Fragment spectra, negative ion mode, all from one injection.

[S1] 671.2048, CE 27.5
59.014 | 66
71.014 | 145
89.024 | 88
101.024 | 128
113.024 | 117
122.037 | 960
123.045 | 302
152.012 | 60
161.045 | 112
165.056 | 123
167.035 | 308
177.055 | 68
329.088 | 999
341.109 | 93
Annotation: Precursor ion composition C26H39O20-; no structure assigned.
Peaks:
  m/z 341.109 C12H21O11-
  m/z 329.088 C14H17O9-
  m/z 177.055 C10H9O3-
  m/z 167.035 C8H7O4-
  m/z 165.056 C9H9O3-
  m/z 161.045 C6H9O5-
  m/z 123.045 C7H7O2-
  m/z 122.037 C7H6O2-•
  m/z 113.024 C5H5O3-
  m/z 101.024 C4H5O3-
  m/z 89.024 C3H5O3-
  m/z 71.014 C3H3O2-
  m/z 59.014 C2H3O2-

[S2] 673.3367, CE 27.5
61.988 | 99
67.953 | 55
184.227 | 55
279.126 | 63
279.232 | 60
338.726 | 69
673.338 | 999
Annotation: Unassigned.

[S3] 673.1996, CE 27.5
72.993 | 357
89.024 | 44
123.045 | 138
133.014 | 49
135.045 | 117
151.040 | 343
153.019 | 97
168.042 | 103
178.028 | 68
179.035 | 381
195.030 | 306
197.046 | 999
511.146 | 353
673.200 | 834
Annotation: C29H37O18-; most likely C29H38O18 as [M-H]-. No structure assigned. Confidence 0.92.
Peaks:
  m/z 673.200 C29H37O18- precursor
  m/z 511.146 C23H27O13-
  m/z 197.046 C9H9O5-
  m/z 195.030 C9H7O5-
  m/z 179.035 C9H7O4-
  m/z 168.042 C8H8O4-•
  m/z 153.019 C7H5O4-
  m/z 151.040 C8H7O3-
  m/z 135.045 C8H7O2-
  m/z 133.014 C4H5O5-
  m/z 123.045 C7H7O2-
  m/z 89.024 C3H5O3-
  m/z 72.993 C2HO3-

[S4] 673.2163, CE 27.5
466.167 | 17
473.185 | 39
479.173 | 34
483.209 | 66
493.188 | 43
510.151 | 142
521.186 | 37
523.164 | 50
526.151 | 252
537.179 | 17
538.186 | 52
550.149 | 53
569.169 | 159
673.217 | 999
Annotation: Unassigned.

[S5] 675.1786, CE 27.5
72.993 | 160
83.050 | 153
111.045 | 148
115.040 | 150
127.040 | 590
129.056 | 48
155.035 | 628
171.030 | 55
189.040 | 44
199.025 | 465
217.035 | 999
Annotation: Best ion formula, uncertain: C28H35O19-. Confidence 0.63.
Peaks:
  m/z 217.035 C8H9O7-
  m/z 199.025 C8H7O6-
  m/z 189.040 C7H9O6-
  m/z 171.030 C7H7O5-
  m/z 155.035 C7H7O4-
  m/z 129.056 C6H9O3-
  m/z 127.040 C6H7O3-
  m/z 115.040 C5H7O3-
  m/z 111.045 C6H7O2-
  m/z 83.050 C5H7O-
  m/z 72.993 C2HO3-

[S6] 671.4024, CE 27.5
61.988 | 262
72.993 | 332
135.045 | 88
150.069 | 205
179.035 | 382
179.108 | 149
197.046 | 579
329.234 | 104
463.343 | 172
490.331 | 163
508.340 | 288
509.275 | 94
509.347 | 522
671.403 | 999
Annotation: No confident match or formula.

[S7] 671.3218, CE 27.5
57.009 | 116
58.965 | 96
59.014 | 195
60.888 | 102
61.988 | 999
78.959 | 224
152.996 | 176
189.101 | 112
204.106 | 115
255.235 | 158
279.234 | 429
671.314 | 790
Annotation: Unassigned.

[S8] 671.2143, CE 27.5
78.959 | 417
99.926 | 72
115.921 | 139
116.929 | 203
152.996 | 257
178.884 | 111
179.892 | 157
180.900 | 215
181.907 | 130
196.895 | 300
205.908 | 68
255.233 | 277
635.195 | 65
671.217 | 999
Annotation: No confident match or formula.

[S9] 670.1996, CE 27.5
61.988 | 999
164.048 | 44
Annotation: Unassigned.

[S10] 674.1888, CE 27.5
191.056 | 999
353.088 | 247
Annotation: No annotation.

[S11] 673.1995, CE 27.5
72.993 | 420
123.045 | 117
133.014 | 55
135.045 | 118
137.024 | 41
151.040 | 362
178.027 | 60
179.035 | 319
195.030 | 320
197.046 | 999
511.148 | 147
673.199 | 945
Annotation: C29H37O18-; most likely C29H38O18 as [M-H]-. No structure assigned. Confidence 0.93.
Peaks:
  m/z 673.199 C29H37O18- precursor
  m/z 511.148 C23H27O13-
  m/z 197.046 C9H9O5-
  m/z 195.030 C9H7O5-
  m/z 179.035 C9H7O4-
  m/z 151.040 C8H7O3-
  m/z 137.024 C7H5O3-
  m/z 135.045 C8H7O2-
  m/z 133.014 C4H5O5-
  m/z 123.045 C7H7O2-
  m/z 72.993 C2HO3-

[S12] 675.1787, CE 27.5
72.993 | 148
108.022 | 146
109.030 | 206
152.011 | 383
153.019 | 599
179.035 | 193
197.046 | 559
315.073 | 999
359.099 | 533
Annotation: Best ion formula, uncertain: C28H35O19-. Confidence 0.51.
Peaks:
  m/z 359.099 C15H19O10-
  m/z 315.073 C13H15O9-
  m/z 197.046 C9H9O5-
  m/z 179.035 C9H7O4-
  m/z 153.019 C7H5O4-
  m/z 152.011 C7H4O4-•
  m/z 109.030 C6H5O2-
  m/z 108.022 C6H4O2-•
  m/z 72.993 C2HO3-

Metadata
Study organism: Coptis chinensis
MS platform: Q Exactive
Title: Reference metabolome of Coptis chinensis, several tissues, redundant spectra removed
